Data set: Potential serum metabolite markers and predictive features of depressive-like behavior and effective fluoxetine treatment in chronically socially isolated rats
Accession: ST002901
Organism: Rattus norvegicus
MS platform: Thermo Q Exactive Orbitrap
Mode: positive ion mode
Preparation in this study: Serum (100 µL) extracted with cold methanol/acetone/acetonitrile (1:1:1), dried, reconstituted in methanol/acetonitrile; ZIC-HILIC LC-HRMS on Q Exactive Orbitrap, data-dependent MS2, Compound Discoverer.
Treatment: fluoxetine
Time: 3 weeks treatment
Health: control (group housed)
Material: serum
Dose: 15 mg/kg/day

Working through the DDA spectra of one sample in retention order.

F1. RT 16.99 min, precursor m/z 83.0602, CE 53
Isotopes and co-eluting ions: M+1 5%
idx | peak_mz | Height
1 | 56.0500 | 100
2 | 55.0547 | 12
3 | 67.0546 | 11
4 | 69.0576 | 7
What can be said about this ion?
C4H7N2+; most likely C4H6N2 as [M+H]+. No structure assigned.
Ranked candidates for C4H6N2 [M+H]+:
- Fomepizole, Cc1cn[nH]c1 0.47
- 4-methylimidazole, Cc1cnc[nH]1 0.06
- not listed 0.47

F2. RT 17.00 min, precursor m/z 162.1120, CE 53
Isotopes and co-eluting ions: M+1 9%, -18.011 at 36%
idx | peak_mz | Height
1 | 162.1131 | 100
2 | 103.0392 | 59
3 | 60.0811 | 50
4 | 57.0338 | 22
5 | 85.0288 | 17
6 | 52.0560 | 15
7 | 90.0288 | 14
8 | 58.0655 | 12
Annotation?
Main product ions: 103.0392 C4H7O3+, 60.0811 C3H10N+, 57.0338 C3H5O+. Ion formula C7H16NO3+; adduct and structure open.

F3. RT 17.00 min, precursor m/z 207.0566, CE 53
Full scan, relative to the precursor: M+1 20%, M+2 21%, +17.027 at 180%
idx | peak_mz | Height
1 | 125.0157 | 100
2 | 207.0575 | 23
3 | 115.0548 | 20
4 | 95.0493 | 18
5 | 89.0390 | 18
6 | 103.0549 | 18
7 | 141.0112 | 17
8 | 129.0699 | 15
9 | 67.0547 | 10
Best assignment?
Fragments: 125.0157 C7H6Cl+, 115.0548 C9H7+, 95.0493 C6H7O+, 89.0390 C7H5+. Ion formula C12H12ClO+; adduct and structure open.

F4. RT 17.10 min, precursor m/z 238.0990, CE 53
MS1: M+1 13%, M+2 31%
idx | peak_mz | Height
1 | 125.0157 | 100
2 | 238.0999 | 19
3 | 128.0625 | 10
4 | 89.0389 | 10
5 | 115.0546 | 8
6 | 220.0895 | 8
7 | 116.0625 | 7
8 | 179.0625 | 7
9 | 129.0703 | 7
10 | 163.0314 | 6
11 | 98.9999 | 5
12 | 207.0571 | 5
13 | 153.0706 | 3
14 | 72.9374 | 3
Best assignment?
Assigned ions: 163.0314 C10H8Cl+, 129.0703 C10H9+, 125.0157 C7H6Cl+, 115.0546 C9H7+, 98.9999 C5H4Cl+, 89.0389 C7H5+. Putatively Ketamine (C13H16ClNO, [M+H]+): CNC1(c2ccccc2Cl)CCCCC1=O

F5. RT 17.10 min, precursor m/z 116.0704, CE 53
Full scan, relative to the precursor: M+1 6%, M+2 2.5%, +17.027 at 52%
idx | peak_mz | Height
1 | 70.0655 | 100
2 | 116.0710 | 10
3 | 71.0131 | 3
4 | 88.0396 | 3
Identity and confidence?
Ion formula C5H10NO2+; adduct and structure open. Possibly formed in the source.

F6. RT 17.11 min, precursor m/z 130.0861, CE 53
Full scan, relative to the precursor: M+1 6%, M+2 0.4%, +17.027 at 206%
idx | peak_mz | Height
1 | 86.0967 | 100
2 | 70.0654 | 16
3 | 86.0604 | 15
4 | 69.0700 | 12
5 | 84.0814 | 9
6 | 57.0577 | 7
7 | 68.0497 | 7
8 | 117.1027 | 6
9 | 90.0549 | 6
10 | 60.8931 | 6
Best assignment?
Main product ions: 86.0967 C5H12N+, 86.0604 C4H8NO+, 84.0814 C5H10N+, 70.0654 C4H8N+, 69.0700 C5H9+, 68.0497 C4H6N+. Ion formula C6H12NO2+; adduct and structure open. Possibly formed in the source.

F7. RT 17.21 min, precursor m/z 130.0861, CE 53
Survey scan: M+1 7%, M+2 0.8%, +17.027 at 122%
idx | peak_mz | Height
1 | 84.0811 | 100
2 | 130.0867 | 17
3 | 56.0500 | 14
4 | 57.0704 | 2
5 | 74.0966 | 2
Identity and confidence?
Peaks explained: 84.0811 C5H10N+, 56.0500 C3H6N+. Ion formula C6H12NO2+; adduct and structure open. Class: Carboxylic acids and derivatives. Possibly formed in the source.

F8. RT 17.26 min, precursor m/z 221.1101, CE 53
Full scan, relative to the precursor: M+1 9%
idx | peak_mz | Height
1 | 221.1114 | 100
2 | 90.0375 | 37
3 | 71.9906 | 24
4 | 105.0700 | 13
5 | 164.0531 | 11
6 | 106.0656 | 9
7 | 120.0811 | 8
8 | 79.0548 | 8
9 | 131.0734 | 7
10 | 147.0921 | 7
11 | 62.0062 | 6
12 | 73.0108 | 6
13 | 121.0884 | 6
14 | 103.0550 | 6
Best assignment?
Peaks explained: 164.0531 C9H10NS+, 120.0811 C8H10N+, 106.0656 C7H8N+, 105.0700 C8H9+, 90.0375 C3H8NS+, 71.9906 C2H2NS+. [M+H]+, C12H16N2S, C1CCSC(Nc2c(C)cccc2C)=N1, Xylazine [level 2]

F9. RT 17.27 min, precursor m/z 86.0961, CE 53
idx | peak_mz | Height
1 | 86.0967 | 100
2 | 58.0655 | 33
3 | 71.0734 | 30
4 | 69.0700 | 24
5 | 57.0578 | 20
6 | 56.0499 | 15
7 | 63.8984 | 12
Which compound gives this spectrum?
Peaks explained: 69.0700 C5H9+, 58.0655 C3H8N+, 56.0499 C3H6N+. Ion formula C5H12N+; adduct and structure open.

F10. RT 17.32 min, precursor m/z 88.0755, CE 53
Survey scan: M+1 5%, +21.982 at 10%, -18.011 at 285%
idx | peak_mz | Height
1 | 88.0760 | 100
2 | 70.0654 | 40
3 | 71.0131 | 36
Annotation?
C4H10NO+; most likely C4H9NO as [M+H]+. No structure assigned.
Ranked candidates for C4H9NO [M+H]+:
- 2-(1-Aziridinyl)ethanol, OCCN1CC1 0.17
- pyrrolidin-3-ol, OC1CCNC1 0.06
- Morpholine, C1COCCN1 0.06
- 3-aminobutan-2-one, CC(=O)C(C)N 0.04
- not listed 0.67

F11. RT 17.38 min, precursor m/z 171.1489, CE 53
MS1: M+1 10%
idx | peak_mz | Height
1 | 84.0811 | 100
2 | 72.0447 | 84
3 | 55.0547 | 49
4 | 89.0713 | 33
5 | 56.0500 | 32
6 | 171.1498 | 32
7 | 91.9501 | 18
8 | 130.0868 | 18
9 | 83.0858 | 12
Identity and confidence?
Fragment formulas: 89.0713 C3H9N2O+, 84.0811 C5H10N+, 83.0858 C6H11+, 72.0447 C3H6NO+, 56.0500 C3H6N+, 55.0547 C4H7+. C9H19N2O+; most likely C9H18N2O as [M+H]+. No structure assigned.

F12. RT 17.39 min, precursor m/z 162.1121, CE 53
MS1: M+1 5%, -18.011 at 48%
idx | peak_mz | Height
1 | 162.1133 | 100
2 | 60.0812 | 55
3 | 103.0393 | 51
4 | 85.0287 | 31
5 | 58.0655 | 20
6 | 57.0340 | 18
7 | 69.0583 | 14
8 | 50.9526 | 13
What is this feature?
Fragments: 103.0393 C4H7O3+, 85.0287 C4H5O2+, 60.0812 C3H10N+, 58.0655 C3H8N+, 57.0340 C3H5O+. Ion formula C7H16NO3+; adduct and structure open.

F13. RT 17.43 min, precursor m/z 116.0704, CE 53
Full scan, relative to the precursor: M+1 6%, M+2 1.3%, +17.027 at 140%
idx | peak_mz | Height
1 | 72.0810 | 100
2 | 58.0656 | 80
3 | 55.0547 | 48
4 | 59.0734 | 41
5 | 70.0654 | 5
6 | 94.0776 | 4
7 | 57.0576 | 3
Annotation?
Main product ions: 72.0810 C4H10N+, 58.0656 C3H8N+, 55.0547 C4H7+. Ion formula C5H10NO2+; adduct and structure open.
Ranked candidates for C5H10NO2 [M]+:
- C[N+](C)(C)C(=O)C=O (in silico) 0.13
- C[N+]1(C)CC1C(=O)O (in silico) 0.05
- C[N+](C)(C)C1OC1=O (in silico) 0.04
- 3,3-dimethyl-1,3-oxazolidin-3-ium-2-one, C[N+]1(C)CCOC1=O 0.04
- not listed 0.74

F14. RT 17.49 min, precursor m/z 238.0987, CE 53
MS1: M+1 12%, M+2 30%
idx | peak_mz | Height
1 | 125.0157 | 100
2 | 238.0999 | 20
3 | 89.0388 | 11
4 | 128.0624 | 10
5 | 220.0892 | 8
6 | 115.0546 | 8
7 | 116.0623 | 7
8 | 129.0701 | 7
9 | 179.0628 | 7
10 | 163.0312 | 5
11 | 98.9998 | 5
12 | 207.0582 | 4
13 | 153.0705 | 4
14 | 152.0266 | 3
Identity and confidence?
Peaks explained: 125.0157 C7H6Cl+, 89.0388 C7H5+. Ketamine, C13H16ClNO, [M+H]+, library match (level 2). SMILES CNC1(c2ccccc2Cl)CCCCC1=O

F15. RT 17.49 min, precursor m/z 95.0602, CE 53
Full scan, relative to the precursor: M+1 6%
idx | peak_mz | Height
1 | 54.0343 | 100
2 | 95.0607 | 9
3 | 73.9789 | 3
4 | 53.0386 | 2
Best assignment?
Ion formula C5H7N2+; adduct and structure open.

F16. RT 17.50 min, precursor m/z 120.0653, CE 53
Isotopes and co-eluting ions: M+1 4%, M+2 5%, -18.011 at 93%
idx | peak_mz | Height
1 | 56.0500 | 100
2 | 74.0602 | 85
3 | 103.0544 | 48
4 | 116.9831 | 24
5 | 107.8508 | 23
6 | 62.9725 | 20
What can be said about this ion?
Assigned ions: 74.0602 C3H8NO+, 56.0500 C3H6N+. C4H10NO3+; most likely C4H9NO3 as [M+H]+. No structure assigned.
Ranked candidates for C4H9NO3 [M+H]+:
- threonine, CC(O)C(N)C(=O)O 0.38
- Homoserine, NC(CCO)C(=O)O 0.06
- not listed 0.56

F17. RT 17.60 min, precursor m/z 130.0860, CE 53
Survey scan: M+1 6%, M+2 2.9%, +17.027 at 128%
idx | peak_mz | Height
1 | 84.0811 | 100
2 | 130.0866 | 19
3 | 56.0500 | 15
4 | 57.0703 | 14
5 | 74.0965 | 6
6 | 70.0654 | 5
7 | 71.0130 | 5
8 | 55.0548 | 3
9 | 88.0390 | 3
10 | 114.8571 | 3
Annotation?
Main product ions: 84.0811 C5H10N+, 74.0965 C4H12N+, 71.0130 C3H3O2+, 70.0654 C4H8N+, 57.0703 C4H9+, 56.0500 C3H6N+. C6H12NO2+; most likely C6H11NO2 as [M+H]+. No structure assigned.
Ranked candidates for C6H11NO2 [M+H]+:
- Pipecolic acid, O=C(O)C1CCCCN1 0.17
- 2-iminohexanoic acid, CCCCC(=N)C(=O)O 0.04
- not listed 0.79

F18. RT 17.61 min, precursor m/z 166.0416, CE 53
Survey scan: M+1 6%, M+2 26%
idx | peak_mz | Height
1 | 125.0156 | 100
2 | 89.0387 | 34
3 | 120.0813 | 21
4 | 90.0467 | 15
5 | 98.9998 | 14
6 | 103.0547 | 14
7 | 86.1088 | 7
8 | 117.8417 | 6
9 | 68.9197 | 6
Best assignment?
Assigned ions: 125.0156 C7H6Cl+, 89.0387 C7H5+. Ion formula C9H9ClN+; adduct and structure open.

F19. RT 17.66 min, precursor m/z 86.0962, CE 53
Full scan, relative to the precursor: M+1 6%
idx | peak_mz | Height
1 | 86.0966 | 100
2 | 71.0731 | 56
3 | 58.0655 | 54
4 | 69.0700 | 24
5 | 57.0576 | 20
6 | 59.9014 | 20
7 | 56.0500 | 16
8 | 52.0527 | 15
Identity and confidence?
Ion formula C5H12N+; adduct and structure open.

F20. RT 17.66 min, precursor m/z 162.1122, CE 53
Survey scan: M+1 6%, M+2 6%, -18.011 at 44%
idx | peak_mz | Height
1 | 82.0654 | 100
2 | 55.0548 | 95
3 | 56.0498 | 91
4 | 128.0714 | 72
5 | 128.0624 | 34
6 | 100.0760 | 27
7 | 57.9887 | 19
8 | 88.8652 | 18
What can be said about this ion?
Main product ions: 128.0714 C6H10NO2+, 100.0760 C5H10NO+, 82.0654 C5H8N+, 56.0498 C3H6N+, 55.0548 C4H7+. Ion formula C7H16NO3+; adduct and structure open.

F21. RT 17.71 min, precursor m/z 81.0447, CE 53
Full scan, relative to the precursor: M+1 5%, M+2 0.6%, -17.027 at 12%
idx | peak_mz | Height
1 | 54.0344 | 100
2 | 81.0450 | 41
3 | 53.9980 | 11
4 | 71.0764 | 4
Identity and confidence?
Ion formula C4H5N2+; adduct and structure open.
Ranked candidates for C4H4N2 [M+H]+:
- Pyrimidine, c1cncnc1 0.08
- Pyrazine, c1cnccn1 0.08
- not listed 0.84

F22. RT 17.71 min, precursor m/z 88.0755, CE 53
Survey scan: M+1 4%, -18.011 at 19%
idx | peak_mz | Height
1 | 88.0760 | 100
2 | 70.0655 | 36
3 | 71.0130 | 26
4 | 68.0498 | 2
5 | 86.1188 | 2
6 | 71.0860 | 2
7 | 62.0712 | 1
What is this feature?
C4H10NO+; most likely C4H9NO as [M+H]+. No structure assigned.
Ranked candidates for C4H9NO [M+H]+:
- 2-(1-Aziridinyl)ethanol, OCCN1CC1 0.17
- pyrrolidin-3-ol, OC1CCNC1 0.06
- Morpholine, C1COCCN1 0.06
- 3-aminobutan-2-one, CC(=O)C(C)N 0.04
- not listed 0.67

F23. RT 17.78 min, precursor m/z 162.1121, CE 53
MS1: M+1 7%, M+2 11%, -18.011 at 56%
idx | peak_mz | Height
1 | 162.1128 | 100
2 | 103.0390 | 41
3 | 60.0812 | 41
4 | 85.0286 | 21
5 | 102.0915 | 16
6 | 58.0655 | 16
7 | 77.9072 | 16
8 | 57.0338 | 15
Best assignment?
Assigned ions: 103.0390 C4H7O3+, 102.0915 C5H12NO+, 85.0286 C4H5O2+, 60.0812 C3H10N+, 58.0655 C3H8N+, 57.0338 C3H5O+. Ion formula C7H16NO3+; adduct and structure open.

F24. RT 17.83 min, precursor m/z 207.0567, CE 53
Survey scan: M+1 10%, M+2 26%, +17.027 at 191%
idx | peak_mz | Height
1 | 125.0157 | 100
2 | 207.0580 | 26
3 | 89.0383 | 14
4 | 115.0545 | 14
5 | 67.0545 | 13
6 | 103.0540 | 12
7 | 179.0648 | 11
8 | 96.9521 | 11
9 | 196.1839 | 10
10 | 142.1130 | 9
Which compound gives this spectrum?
Ion formula C12H12ClO+; adduct and structure open.

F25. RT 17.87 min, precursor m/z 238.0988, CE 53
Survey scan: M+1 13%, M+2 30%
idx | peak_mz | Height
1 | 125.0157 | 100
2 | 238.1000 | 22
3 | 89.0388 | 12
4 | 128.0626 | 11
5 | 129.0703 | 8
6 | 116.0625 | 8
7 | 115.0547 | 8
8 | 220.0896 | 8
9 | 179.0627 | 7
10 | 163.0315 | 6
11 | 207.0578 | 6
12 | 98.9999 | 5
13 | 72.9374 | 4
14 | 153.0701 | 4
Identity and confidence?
Main product ions: 129.0703 C10H9+, 125.0157 C7H6Cl+, 115.0547 C9H7+, 89.0388 C7H5+. C13H16ClNO, seen as [M+H]+. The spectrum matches Ketamine, CNC1(c2ccccc2Cl)CCCCC1=O (MSI level 2).

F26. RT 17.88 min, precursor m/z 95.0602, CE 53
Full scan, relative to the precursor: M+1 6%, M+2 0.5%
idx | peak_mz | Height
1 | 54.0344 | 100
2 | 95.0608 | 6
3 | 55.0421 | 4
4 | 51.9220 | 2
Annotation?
Ion formula C5H7N2+; adduct and structure open.

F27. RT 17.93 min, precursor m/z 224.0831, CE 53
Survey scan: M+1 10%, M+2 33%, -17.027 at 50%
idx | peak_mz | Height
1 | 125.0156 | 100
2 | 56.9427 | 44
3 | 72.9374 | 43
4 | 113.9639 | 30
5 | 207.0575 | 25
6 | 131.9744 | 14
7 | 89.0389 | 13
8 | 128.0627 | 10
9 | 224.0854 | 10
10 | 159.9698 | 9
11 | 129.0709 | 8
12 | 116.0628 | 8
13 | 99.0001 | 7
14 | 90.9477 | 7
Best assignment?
Assigned ions: 207.0575 C12H12ClO+, 129.0709 C10H9+, 125.0156 C7H6Cl+, 89.0389 C7H5+. Ion formula C12H15ClNO+; adduct and structure open. Class: Benzene and substituted derivatives.

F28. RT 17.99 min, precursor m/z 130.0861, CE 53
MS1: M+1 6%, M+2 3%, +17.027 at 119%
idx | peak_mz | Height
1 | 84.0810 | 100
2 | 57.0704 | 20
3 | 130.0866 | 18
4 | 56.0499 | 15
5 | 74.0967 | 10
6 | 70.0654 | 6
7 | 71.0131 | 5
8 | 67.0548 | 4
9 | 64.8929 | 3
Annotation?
Peaks explained: 84.0810 C5H10N+, 74.0967 C4H12N+, 71.0131 C3H3O2+, 70.0654 C4H8N+, 57.0704 C4H9+, 56.0499 C3H6N+. Ion formula C6H12NO2+; adduct and structure open. Class: Carboxylic acids and derivatives.

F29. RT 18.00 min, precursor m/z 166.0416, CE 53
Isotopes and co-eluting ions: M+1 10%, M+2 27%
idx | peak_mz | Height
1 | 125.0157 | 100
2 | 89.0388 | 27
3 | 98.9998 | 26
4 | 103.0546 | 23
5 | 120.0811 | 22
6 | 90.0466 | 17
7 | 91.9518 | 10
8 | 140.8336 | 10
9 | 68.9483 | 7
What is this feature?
Fragments: 125.0157 C7H6Cl+, 98.9998 C5H4Cl+, 89.0388 C7H5+. Ion formula C9H9ClN+; adduct and structure open.

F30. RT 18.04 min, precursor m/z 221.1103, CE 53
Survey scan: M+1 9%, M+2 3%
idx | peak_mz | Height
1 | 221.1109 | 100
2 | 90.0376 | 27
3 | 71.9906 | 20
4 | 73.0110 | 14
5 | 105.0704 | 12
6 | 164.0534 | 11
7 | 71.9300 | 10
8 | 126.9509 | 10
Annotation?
Assigned ions: 105.0704 C8H9+, 90.0376 C3H8NS+, 73.0110 C3H5S+, 71.9906 C2H2NS+. Xylazine, Cc1cccc(C)c1NC1=NCCCS1 or a close isomer (C12H16N2S, [M+H]+).
Ranked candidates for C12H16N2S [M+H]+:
- Xylazine, Cc1cccc(C)c1NC1=NCCCS1 0.43
- not listed 0.57

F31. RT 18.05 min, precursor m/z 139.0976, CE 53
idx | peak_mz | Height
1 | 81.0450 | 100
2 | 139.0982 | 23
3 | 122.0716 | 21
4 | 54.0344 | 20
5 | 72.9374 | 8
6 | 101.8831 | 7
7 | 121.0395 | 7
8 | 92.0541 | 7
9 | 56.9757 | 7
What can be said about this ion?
Ion formula C6H11N4+; adduct and structure open.

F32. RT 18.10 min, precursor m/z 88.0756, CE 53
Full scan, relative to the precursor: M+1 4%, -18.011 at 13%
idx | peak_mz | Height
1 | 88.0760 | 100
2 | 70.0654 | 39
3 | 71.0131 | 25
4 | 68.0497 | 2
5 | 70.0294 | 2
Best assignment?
C4H10NO+; most likely C4H9NO as [M+H]+. No structure assigned.
Ranked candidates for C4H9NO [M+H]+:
- 2-(1-Aziridinyl)ethanol, OCCN1CC1 0.17
- pyrrolidin-3-ol, OC1CCNC1 0.06
- Morpholine, C1COCCN1 0.06
- 3-aminobutan-2-one, CC(=O)C(C)N 0.04
- not listed 0.67

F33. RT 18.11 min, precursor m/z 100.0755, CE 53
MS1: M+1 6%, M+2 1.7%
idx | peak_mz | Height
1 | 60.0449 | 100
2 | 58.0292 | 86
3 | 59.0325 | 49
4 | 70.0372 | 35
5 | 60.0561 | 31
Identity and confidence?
Fragment formulas: 60.0449 C2H6NO+, 58.0292 C2H4NO+. Ion formula C5H10NO+; adduct and structure open.
